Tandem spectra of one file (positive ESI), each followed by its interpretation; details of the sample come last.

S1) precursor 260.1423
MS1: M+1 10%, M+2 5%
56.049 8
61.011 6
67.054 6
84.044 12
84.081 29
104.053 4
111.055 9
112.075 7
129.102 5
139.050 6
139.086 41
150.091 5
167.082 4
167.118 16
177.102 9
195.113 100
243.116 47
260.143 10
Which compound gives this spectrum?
Ion C11H22N3O2S+, likely [M+H]+ of C11H21N3O2S; structure open. Confidence 0.87. Elutes at 5.0 min. Energy setting: 50.
Annotated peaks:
- 56.049 = C3H6N+
- 61.011 = C2H5S+
- 67.054 = C5H7+
- 84.044 = C4H6NO+
- 84.081 = C5H10N+
- 104.053 = C4H10NS+
- 111.055 = C5H7N2O+
- 112.075 = C6H10NO+
- 129.102 = C6H13N2O+
- 139.050 = C6H7N2O2+
- 139.086 = C7H11N2O+
- 150.091 = C9H12NO+
- 167.082 = C8H11N2O2+
- 167.118 = C9H15N2O+
- 177.102 = C10H13N2O+
- 195.113 = C10H15N2O2+
- 243.116 = C11H19N2O2S+
- 260.143 = C11H22N3O2S+ (precursor)

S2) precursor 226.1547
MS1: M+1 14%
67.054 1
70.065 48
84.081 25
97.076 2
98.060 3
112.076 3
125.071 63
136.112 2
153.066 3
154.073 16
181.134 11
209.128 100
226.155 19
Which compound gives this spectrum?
Ion C11H20N3O2+, likely [M+H]+ of C11H19N3O2; structure open. Class: Carboxylic acids and derivatives. Confidence 0.83. Elutes at 5.0 min. Energy setting: 50.
Annotated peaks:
- 70.065 = C4H8N+
- 84.081 = C5H10N+
- 125.071 = C6H9N2O+
- 154.073 = C7H10N2O2+•
- 181.134 = C10H17N2O+
- 209.128 = C11H17N2O2+
- 226.155 = C11H20N3O2+ (precursor)
Structure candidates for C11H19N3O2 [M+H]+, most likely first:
- NCCCCC1NC(=O)C2CCCN2C1=O 30%
- other 70%

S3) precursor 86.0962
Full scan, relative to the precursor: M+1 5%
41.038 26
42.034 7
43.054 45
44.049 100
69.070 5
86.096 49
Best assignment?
The ion is C5H12N+. Possibly formed in the source. Confidence 1.00. Elutes at 5.0 min. Energy setting: 50.
Annotated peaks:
- 41.038 = C3H5+
- 42.034 = C2H4N+
- 43.054 = C3H7+
- 44.049 = C2H6N+
- 69.070 = C5H9+
- 86.096 = C5H12N+ (precursor)

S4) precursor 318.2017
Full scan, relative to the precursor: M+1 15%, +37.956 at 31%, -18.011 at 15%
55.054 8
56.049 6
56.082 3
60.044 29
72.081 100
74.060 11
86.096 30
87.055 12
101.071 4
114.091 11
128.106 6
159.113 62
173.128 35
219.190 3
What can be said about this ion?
Ion C14H28N3O5+, likely [M+H]+ of C14H27N3O5; structure open. Class: Carboxylic acids and derivatives. Confidence 1.00. Elutes at 5.0 min. Energy setting: 50.
Annotated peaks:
- 55.054 = C4H7+
- 56.049 = C3H6N+
- 60.044 = C2H6NO+
- 72.081 = C4H10N+
- 74.060 = C3H8NO+
- 86.096 = C5H12N+
- 87.055 = C3H7N2O+
- 114.091 = C6H12NO+
- 128.106 = C7H14NO+
- 159.113 = C7H15N2O2+
- 173.128 = C8H17N2O2+
Structure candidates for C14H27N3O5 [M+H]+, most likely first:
- Ser-Val-Leu, CC(C)CC(NC(=O)C(NC(=O)C(N)CO)C(C)C)C(=O)O 12%
- Ser-Leu-Val, CC(C)CC(NC(=O)C(N)CO)C(=O)NC(C(=O)O)C(C)C 6%
- Ser-Val-Ile, CCC(C)C(NC(=O)C(NC(=O)C(N)CO)C(C)C)C(=O)O 4%
- other 78%

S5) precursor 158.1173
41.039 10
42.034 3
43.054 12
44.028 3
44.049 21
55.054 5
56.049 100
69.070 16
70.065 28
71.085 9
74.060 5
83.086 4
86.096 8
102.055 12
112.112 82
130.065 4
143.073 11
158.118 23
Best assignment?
Ion C8H16NO2+, likely [M+H]+ of C8H15NO2; structure open. Class: Carboxylic acids and derivatives. Confidence 0.73. Elutes at 5.0 min. Energy setting: 50.
Annotated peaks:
- 41.039 = C3H5+
- 43.054 = C3H7+
- 44.049 = C2H6N+
- 55.054 = C4H7+
- 56.049 = C3H6N+
- 69.070 = C5H9+
- 70.065 = C4H8N+
- 71.085 = C5H11+
- 74.060 = C3H8NO+
- 86.096 = C5H12N+
- 102.055 = C4H8NO2+
- 112.112 = C7H14N+
- 158.118 = C8H16NO2+ (precursor)

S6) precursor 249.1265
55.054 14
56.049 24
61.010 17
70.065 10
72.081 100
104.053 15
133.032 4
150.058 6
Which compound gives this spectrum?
C10H20N2O3S, [M+H]+: CSCCC(NC(=O)C(N)C(C)C)C(=O)O or an isomer (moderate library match). (Carboxylic acids and derivatives). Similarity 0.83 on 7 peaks. Elutes at 5.0 min. Energy setting: 50.
Annotated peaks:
- 55.054 = C4H7+
- 56.049 = C3H6N+
- 70.065 = C4H8N+
- 72.081 = C4H10N+
- 104.053 = C4H10NS+
- 133.032 = C5H9O2S+
- 150.058 = C5H12NO2S+

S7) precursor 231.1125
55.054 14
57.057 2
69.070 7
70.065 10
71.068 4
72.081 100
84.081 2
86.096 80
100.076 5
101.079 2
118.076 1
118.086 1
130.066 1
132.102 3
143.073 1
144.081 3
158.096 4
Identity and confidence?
The ion is C13H15N2O2+. Possibly formed in the source. Confidence 0.99. Elutes at 5.0 min. Energy setting: 50.
Annotated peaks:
- 55.054 = C4H7+
- 69.070 = C5H9+
- 70.065 = C4H8N+
- 72.081 = C4H10N+
- 100.076 = C5H10NO+
- 158.096 = C11H12N+

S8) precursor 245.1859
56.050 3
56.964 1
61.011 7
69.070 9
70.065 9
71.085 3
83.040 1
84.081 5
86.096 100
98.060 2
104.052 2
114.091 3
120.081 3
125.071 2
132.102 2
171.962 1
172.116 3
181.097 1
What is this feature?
Ion C12H25N2O3+, likely [M+H]+ of C12H24N2O3; structure open. Class: Carboxylic acids and derivatives. Confidence 0.97. Elutes at 5.0 min. Energy setting: 50.
Annotated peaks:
- 69.070 = C5H9+
- 70.065 = C4H8N+
- 84.081 = C5H10N+
- 86.096 = C5H12N+

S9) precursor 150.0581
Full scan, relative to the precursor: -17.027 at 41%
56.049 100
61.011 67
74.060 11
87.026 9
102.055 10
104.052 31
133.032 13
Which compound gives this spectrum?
Methionine, C5H11NO2S, [M+H]+, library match (level 2). SMILES CSCCC(N)C(=O)O. Belongs to Carboxylic acids and derivatives. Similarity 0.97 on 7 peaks. Elutes at 5.0 min. Energy setting: 50.
Annotated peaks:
- 56.049 = C3H6N+
- 61.011 = C2H5S+
- 74.060 = C3H8NO+
- 87.026 = C4H7S+
- 102.055 = C4H8NO2+
- 104.052 = C4H10NS+
- 133.032 = C5H9O2S+

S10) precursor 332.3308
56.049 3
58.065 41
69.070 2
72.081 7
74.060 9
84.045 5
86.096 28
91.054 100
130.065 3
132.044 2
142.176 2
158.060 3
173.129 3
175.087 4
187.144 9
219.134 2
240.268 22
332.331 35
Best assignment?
Benzyl-dimethyl-tetradecylammonium, CCCCCCCCCCCCCC[N+](C)(C)Cc1ccccc1 or a close isomer (C23H42N, [M]+). Class: Benzene and substituted derivatives. Confidence 0.91. Elutes at 5.0 min. Energy setting: 50.
Annotated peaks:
- 58.065 = C3H8N+
- 72.081 = C4H10N+
- 86.096 = C5H12N+
- 91.054 = C7H7+
- 240.268 = C16H34N+
- 332.331 = C23H42N+ (precursor)
Structure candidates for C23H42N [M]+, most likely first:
- Benzyl-dimethyl-tetradecylammonium, CCCCCCCCCCCCCC[N+](C)(C)Cc1ccccc1 91%
- other 9%

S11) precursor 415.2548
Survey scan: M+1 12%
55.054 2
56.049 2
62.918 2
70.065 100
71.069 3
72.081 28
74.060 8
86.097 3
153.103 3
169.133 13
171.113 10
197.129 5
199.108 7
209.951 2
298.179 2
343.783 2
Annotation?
Ion C19H35N4O6+, likely [M+H]+ of C19H34N4O6; structure open. Class: Polypeptides. Confidence 1.00. Elutes at 5.0 min. Energy setting: 50.
Annotated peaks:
- 70.065 = C4H8N+
- 72.081 = C4H10N+
- 74.060 = C3H8NO+
- 169.133 = C9H17N2O+
- 171.113 = C8H15N2O2+
- 197.129 = C10H17N2O2+
- 199.108 = C9H15N2O3+
Structure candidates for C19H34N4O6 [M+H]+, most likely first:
- CC(C)C(NC(=O)C(NC(=O)C1CCCN1C(=O)C(N)C(C)O)C(C)C)C(=O)O (in silico) 21%
- other 79%

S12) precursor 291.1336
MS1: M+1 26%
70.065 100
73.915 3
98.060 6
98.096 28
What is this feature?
Ion C15H19N2O4+, likely [M+H]+ of C15H18N2O4; structure open. Class: Carboxylic acids and derivatives. Confidence 0.97. Elutes at 5.0 min. Energy setting: 50.
Annotated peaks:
- 70.065 = C4H8N+
- 98.060 = C5H8NO+
- 98.096 = C6H12N+

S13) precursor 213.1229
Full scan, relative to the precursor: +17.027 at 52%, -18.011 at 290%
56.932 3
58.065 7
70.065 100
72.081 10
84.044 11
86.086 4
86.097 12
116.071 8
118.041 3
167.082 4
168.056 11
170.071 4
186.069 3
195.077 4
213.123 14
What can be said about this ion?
Ion C10H17N2O3+, likely [M+H]+ of C10H16N2O3; structure open. Class: Carboxylic acids and derivatives. Confidence 0.97. Elutes at 5.0 min. Energy setting: 50.
Annotated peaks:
- 58.065 = C3H8N+
- 70.065 = C4H8N+
- 72.081 = C4H10N+
- 84.044 = C4H6NO+
- 86.097 = C5H12N+
- 116.071 = C5H10NO2+
- 167.082 = C8H11N2O2+
- 213.123 = C10H17N2O3+ (precursor)
Structure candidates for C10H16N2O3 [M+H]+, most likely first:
- Pro-Pro, O=C(O)C1CCCN1C(=O)C1CCCN1 54%
- other 46%

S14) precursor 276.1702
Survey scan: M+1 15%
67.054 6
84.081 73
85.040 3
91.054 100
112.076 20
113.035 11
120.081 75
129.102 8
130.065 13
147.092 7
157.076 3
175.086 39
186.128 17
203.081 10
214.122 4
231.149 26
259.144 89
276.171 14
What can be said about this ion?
Ion C15H22N3O2+, likely [M+H]+ of C15H21N3O2; structure open. Class: Carboxylic acids and derivatives. Confidence 0.97. Elutes at 5.1 min. Energy setting: 50.
Annotated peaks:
- 67.054 = C5H7+
- 84.081 = C5H10N+
- 91.054 = C7H7+
- 112.076 = C6H10NO+
- 113.035 = C4H5N2O2+
- 120.081 = C8H10N+
- 129.102 = C6H13N2O+
- 130.065 = C9H8N+
- 147.092 = C9H11N2+
- 175.086 = C10H11N2O+
- 186.128 = C13H16N+
- 203.081 = C11H11N2O2+
- 231.149 = C14H19N2O+
- 259.144 = C15H19N2O2+
- 276.171 = C15H22N3O2+ (precursor)
Structure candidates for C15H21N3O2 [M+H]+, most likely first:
- 3-(4-aminobutyl)-6-benzylpiperazine-2,5-dione, NCCCCC1NC(=O)C(Cc2ccccc2)NC1=O 17%
- CC(C)(N)CC1NC(=O)C(Cc2ccccc2)NC1=O (in silico) 5%
- other 78%

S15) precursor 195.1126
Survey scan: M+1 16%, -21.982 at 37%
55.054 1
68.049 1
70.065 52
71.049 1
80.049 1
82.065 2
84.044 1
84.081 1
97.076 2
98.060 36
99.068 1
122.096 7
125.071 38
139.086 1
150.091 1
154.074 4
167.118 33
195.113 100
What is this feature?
The ion is C10H15N2O2+. Class: Carboxylic acids and derivatives. Confidence 1.00. Elutes at 5.1 min. Energy setting: 50.
Annotated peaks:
- 70.065 = C4H8N+
- 98.060 = C5H8NO+
- 122.096 = C8H12N+
- 125.071 = C6H9N2O+
- 167.118 = C9H15N2O+
- 195.113 = C10H15N2O2+ (precursor)

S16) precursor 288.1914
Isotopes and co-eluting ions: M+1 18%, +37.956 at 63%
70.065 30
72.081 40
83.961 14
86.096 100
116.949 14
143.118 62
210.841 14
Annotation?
Ion C13H26N3O4+, likely [M+H]+ of C13H25N3O4; structure open. Confidence 0.91. Elutes at 5.1 min. Energy setting: 50.
Annotated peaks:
- 70.065 = C4H8N+
- 72.081 = C4H10N+
- 86.096 = C5H12N+
- 143.118 = C7H15N2O+
Structure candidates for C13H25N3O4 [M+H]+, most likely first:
- Gly-Ile-Val, CCC(C)C(NC(=O)CN)C(=O)NC(C(=O)O)C(C)C 23%
- Gly-Leu-Val, CC(C)CC(NC(=O)CN)C(=O)NC(C(=O)O)C(C)C 7%
- other 70%

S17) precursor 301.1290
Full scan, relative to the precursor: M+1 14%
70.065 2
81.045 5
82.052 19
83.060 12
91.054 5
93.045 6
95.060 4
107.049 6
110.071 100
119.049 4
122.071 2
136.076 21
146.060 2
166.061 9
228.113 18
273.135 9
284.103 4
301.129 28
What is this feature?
Ion C15H17N4O3+, likely [M+H]+ of C15H16N4O3; structure open. Class: Carboxylic acids and derivatives. Confidence 0.93. Elutes at 5.1 min. Energy setting: 50.
Annotated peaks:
- 81.045 = C4H5N2+
- 83.060 = C4H7N2+
- 91.054 = C7H7+
- 93.045 = C5H5N2+
- 95.060 = C5H7N2+
- 107.049 = C7H7O+
- 110.071 = C5H8N3+
- 136.076 = C8H10NO+
- 166.061 = C7H8N3O2+
- 228.113 = C13H14N3O+
- 273.135 = C14H17N4O2+
- 301.129 = C15H17N4O3+ (precursor)
Structure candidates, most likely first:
- O=C1NC(Cc2cnc[nH]2)C(=O)NC1Cc1ccc(O)cc1 as [M+H]+ (in silico) 19%
- YH dipeptide, NC(Cc1ccc(O)cc1)C(=O)NC(Cc1cnc[nH]1)C(=O)O as [M+H-H2O]+ 5%
- other 76%

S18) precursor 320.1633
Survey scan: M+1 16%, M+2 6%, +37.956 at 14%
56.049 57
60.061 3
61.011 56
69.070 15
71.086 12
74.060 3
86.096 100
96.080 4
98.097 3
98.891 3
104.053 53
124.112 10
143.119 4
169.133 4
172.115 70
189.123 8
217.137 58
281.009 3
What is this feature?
Ion C13H26N3O4S+, likely [M+H]+ of C13H25N3O4S; structure open. Class: Carboxylic acids and derivatives. Confidence 1.00. Elutes at 5.1 min. Energy setting: 50.
Annotated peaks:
- 56.049 = C3H6N+
- 61.011 = C2H5S+
- 69.070 = C5H9+
- 71.086 = C5H11+
- 86.096 = C5H12N+
- 104.053 = C4H10NS+
- 124.112 = C8H14N+
- 169.133 = C9H17N2O+
- 172.115 = C9H18NS+
- 189.123 = C8H17N2O3+
- 217.137 = C10H21N2OS+
Structure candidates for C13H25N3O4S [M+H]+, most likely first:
- Met-Ile-Gly, CCC(C)C(NC(=O)C(N)CCSC)C(=O)NCC(=O)O 35%
- Met-Leu-Gly, CSCCC(N)C(=O)NC(CC(C)C)C(=O)NCC(=O)O 8%
- other 57%

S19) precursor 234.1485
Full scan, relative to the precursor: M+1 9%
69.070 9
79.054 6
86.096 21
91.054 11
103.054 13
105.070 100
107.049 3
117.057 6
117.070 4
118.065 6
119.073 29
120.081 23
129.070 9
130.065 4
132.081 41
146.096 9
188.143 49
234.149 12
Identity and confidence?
The ion is C14H20NO2+. Confidence 1.00. Elutes at 5.1 min. Energy setting: 50.
Annotated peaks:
- 69.070 = C5H9+
- 79.054 = C6H7+
- 86.096 = C5H12N+
- 91.054 = C7H7+
- 103.054 = C8H7+
- 105.070 = C8H9+
- 117.070 = C9H9+
- 118.065 = C8H8N+
- 119.073 = C8H9N+•
- 120.081 = C8H10N+
- 129.070 = C10H9+
- 132.081 = C9H10N+
- 146.096 = C10H12N+
- 188.143 = C13H18N+
- 234.149 = C14H20NO2+ (precursor)

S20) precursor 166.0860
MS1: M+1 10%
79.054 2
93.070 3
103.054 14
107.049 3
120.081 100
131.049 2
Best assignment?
Neutral formula C9H11NO2 ([M+H]+); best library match Phenylalanine, SMILES NC(Cc1ccccc1)C(=O)O. (Organic acids and derivatives / Carboxylic acids and derivatives). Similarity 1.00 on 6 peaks. Elutes at 5.1 min. Energy setting: 50.
Annotated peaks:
- 79.054 = C6H7+
- 93.070 = C7H9+
- 103.054 = C8H7+
- 107.049 = C7H7O+
- 120.081 = C8H10N+
- 131.049 = C9H7O+

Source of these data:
Organism: Escherichia coli
Mass spectrometer: Thermo Orbitrap Exploris 240
Dose: 4x MIC
Strain: clinical isolate
Time: 2 h
Material: culture supernatant
Project: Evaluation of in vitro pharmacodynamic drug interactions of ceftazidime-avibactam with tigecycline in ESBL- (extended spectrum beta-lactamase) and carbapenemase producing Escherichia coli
